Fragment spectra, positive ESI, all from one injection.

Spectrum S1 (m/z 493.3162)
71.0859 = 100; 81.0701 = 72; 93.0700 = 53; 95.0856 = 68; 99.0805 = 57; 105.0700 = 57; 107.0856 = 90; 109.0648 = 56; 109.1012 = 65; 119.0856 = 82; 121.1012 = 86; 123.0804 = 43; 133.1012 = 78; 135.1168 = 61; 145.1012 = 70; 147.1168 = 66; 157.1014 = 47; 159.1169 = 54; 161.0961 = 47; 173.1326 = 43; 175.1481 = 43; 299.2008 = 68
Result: Best ion formula, uncertain: C28H45O7+. This ion alone may not settle the call. Estimated probability 0.72. It comes off at 7.4 min.
Annotated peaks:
  299.2008 C20H27O2+
  161.0961 C11H13O+
  123.0804 C8H11O+
  119.0856 C9H11+
  109.1012 C8H13+
  109.0648 C7H9O+
  107.0856 C8H11+
  105.0700 C8H9+
  99.0805 C6H11O+
  95.0856 C7H11+
  93.0700 C7H9+
  81.0701 C6H9+
  71.0859 C5H11+

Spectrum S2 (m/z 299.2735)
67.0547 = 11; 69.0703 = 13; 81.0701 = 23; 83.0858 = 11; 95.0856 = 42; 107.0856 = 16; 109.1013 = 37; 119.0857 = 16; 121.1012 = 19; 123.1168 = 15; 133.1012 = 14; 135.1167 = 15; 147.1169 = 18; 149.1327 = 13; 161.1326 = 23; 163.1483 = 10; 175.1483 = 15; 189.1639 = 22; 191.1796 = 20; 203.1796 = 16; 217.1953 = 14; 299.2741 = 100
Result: The ion is C22H35+. Estimated probability 0.98. It comes off at 7.2 min.
Annotated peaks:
  299.2741 precursor
  217.1953 C16H25+ (C6H10 lost)
  203.1796 C15H23+ (C7H12 lost)
  191.1796 C14H23+
  189.1639 C14H21+
  163.1483 C12H19+
  119.0857 C9H11+
  109.1013 C8H13+
  107.0856 C8H11+
  95.0856 C7H11+
  83.0858 C6H11+
  81.0701 C6H9+
  69.0703 C5H9+
  67.0547 C5H7+

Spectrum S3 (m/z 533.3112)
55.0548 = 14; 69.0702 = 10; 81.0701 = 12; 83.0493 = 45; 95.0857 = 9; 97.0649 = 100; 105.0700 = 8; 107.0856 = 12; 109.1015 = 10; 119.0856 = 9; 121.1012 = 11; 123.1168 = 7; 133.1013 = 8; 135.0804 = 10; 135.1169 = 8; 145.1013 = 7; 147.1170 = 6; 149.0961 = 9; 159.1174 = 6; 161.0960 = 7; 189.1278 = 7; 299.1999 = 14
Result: C30H45O8+; most likely C30H44O8 as [M+H]+. No structure assigned. Estimated probability 0.84. It comes off at 7.4 min.
Annotated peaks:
  299.1999 C20H27O2+
  189.1278 C13H17O+
  161.0960 C11H13O+
  149.0961 C10H13O+
  135.0804 C9H11O+
  119.0856 C9H11+
  109.1015 C8H13+
  107.0856 C8H11+
  105.0700 C8H9+
  97.0649 C6H9O+
  95.0857 C7H11+
  83.0493 C5H7O+
  81.0701 C6H9+
  69.0702 C5H9+
  55.0548 C4H7+

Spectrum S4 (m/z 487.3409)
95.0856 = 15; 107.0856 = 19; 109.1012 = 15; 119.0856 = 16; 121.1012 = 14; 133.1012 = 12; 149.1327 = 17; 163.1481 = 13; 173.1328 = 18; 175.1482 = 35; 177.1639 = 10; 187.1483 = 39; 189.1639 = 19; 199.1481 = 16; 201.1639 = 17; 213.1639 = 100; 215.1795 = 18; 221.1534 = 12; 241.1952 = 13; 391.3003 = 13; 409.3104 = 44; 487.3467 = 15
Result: The ion is C30H47O5+. Estimated probability 0.92. It comes off at 7.0 min.
Annotated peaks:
  487.3467 precursor
  409.3104 C28H41O2+ (C2H6O3 lost)
  391.3003 C28H39O+ (C2H8O4 lost)
  241.1952 C18H25+
  221.1534 C14H21O2+
  215.1795 C16H23+
  213.1639 C16H21+
  201.1639 C15H21+
  199.1481 C15H19+
  189.1639 C14H21+
  177.1639 C13H21+
  163.1481 C12H19+
  119.0856 C9H11+
  109.1012 C8H13+
  107.0856 C8H11+
  95.0856 C7H11+

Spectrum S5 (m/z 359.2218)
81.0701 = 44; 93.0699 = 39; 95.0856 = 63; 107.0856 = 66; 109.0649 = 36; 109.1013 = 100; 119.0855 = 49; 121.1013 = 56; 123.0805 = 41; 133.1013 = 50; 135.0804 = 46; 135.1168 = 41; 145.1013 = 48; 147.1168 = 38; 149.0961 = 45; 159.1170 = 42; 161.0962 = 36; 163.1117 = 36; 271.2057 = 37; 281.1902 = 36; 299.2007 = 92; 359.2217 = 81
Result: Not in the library, but it fragments like 7-ethenyl-1,4a,7-trimethyl-6-oxo-2,3,4,8,8a,9,10,10a-octahydrophenanthrene-1-carboxylic acid (C=CC1(C)CC2CCC3C(C)(C(=O)O)CCCC3(C)C2=CC1=O) offset by +42.0106 = +C2H2O. Ion C22H31O4+, neutral C22H30O4. The scaffold is a hypothesis. It comes off at 7.3 min.
Annotated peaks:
  359.2217 precursor
  271.2057 C19H27O+ (C3H4O3 lost)
  163.1117 C11H15O+
  161.0962 C11H13O+
  149.0961 C10H13O+
  135.0804 C9H11O+
  123.0805 C8H11O+
  119.0855 C9H11+
  109.1013 C8H13+
  109.0649 C7H9O+
  107.0856 C8H11+
  95.0856 C7H11+
  93.0699 C7H9+
  81.0701 C6H9+

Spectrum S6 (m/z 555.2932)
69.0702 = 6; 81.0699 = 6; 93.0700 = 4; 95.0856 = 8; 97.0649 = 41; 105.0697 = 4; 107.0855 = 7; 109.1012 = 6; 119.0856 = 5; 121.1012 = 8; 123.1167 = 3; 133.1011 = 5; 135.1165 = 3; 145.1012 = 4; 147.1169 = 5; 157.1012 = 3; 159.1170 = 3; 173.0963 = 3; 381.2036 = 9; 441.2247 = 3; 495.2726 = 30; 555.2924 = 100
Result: C30H44NaO8+; most likely C30H44O8 as [M+Na]+. No structure assigned. Class: Prenol lipids. Estimated probability 0.99. It comes off at 7.4 min.
Annotated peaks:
  555.2924 precursor
  495.2726 C28H40NaO6+ (C2H4O2 lost)
  441.2247 C24H34NaO6+
  381.2036 C22H30NaO4+
  173.0963 C12H13O+
  119.0856 C9H11+
  109.1012 C8H13+
  107.0855 C8H11+
  105.0697 C8H9+
  97.0649 C6H9O+
  95.0856 C7H11+
  93.0700 C7H9+
  81.0699 C6H9+
  69.0702 C5H9+

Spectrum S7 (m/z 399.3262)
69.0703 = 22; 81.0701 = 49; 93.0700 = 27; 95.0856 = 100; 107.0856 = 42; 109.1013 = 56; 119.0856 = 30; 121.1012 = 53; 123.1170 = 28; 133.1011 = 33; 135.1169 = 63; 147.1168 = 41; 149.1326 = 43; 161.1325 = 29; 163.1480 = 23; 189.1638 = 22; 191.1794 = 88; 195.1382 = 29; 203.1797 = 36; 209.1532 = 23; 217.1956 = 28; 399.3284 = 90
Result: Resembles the [M+H-2H2O]+ spectrum of Obeticholic acid (CCC1C(O)C2C3CCC(C(C)CCC(=O)O)C3(C)CCC2C2(C)CCC(O)CC12, m/z 385.3101); the precursor differs by +CH2. That gives C27H43O2+. Suggests one more CH2 (methylated form or homolog). It comes off at 7.3 min.
Annotated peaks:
  399.3284 precursor
  217.1956 C16H25+
  209.1532 C13H21O2+
  203.1797 C15H23+
  195.1382 C12H19O2+
  191.1794 C14H23+
  189.1638 C14H21+
  163.1480 C12H19+
  119.0856 C9H11+
  109.1013 C8H13+
  107.0856 C8H11+
  95.0856 C7H11+
  93.0700 C7H9+
  81.0701 C6H9+
  69.0703 C5H9+

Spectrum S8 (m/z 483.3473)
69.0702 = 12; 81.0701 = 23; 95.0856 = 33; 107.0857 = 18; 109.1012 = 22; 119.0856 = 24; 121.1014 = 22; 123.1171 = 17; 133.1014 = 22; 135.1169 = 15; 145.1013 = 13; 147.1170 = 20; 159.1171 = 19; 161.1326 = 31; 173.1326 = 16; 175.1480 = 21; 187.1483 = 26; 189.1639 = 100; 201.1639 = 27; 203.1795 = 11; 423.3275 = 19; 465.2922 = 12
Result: The ion is C31H47O4+. Class: Prenol lipids. Estimated probability 1.00. It comes off at 7.1 min.
Annotated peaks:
  423.3275 C29H43O2+ (C2H4O2 lost)
  203.1795 C15H23+
  201.1639 C15H21+
  189.1639 C14H21+
  119.0856 C9H11+
  109.1012 C8H13+
  107.0857 C8H11+
  95.0856 C7H11+
  81.0701 C6H9+
  69.0702 C5H9+

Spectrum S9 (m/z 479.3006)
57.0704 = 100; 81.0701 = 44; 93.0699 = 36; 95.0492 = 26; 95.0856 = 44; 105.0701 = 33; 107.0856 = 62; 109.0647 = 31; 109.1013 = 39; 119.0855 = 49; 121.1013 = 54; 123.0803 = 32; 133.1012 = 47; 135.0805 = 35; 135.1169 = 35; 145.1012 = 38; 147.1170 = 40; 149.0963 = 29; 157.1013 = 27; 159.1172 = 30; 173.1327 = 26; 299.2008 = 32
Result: The ion is C27H43O7+. Estimated probability 0.95. It comes off at 7.1 min.
Annotated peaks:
  299.2008 C20H27O2+
  149.0963 C10H13O+
  135.0805 C9H11O+
  123.0803 C8H11O+
  119.0855 C9H11+
  109.1013 C8H13+
  109.0647 C7H9O+
  107.0856 C8H11+
  105.0701 C8H9+
  95.0856 C7H11+
  95.0492 C6H7O+
  93.0699 C7H9+
  81.0701 C6H9+
  57.0704 C4H9+

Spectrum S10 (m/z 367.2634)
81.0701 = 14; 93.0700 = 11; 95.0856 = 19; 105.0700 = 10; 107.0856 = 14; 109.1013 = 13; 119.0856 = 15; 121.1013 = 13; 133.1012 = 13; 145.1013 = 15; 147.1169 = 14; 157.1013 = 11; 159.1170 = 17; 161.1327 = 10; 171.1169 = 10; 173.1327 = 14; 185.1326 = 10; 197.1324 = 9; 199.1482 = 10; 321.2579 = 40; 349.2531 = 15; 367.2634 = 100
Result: The ion is C25H35O2+. Estimated probability 1.00. It comes off at 7.3 min.
Annotated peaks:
  367.2634 precursor
  349.2531 C25H33O+ (H2O lost)
  321.2579 C24H33+ (CH2O2 lost)
  199.1482 C15H19+
  197.1324 C15H17+
  185.1326 C14H17+
  119.0856 C9H11+
  109.1013 C8H13+
  107.0856 C8H11+
  105.0700 C8H9+
  95.0856 C7H11+
  93.0700 C7H9+
  81.0701 C6H9+

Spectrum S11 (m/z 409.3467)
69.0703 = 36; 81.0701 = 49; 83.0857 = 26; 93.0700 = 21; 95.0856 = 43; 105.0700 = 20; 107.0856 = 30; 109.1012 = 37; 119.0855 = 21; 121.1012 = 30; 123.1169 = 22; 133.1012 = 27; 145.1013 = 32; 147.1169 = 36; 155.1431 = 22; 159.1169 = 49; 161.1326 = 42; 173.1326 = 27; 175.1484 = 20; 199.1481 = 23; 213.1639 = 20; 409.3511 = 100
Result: No annotation. It comes off at 7.2 min.

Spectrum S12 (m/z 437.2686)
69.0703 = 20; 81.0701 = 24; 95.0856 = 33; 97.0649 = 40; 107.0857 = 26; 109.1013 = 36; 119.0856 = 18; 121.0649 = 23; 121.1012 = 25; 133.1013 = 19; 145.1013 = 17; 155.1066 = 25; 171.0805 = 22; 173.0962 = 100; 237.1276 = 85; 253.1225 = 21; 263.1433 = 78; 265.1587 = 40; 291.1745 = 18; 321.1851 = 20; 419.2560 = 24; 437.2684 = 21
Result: Best ion formula, uncertain: C28H37O4+. Estimated probability 0.59. It comes off at 7.2 min.
Annotated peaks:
  437.2684 precursor
  321.1851 C22H25O2+
  291.1745 C21H23O+
  265.1587 C19H21O+
  263.1433 C19H19O+
  253.1225 C17H17O2+
  237.1276 C17H17O+
  173.0962 C12H13O+
  171.0805 C12H11O+
  155.1066 C9H15O2+
  121.0649 C8H9O+
  119.0856 C9H11+
  109.1013 C8H13+
  107.0857 C8H11+
  97.0649 C6H9O+
  95.0856 C7H11+
  81.0701 C6H9+
  69.0703 C5H9+

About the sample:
Source given for the study: environmental samples
Acquired on: Q Exactive
Run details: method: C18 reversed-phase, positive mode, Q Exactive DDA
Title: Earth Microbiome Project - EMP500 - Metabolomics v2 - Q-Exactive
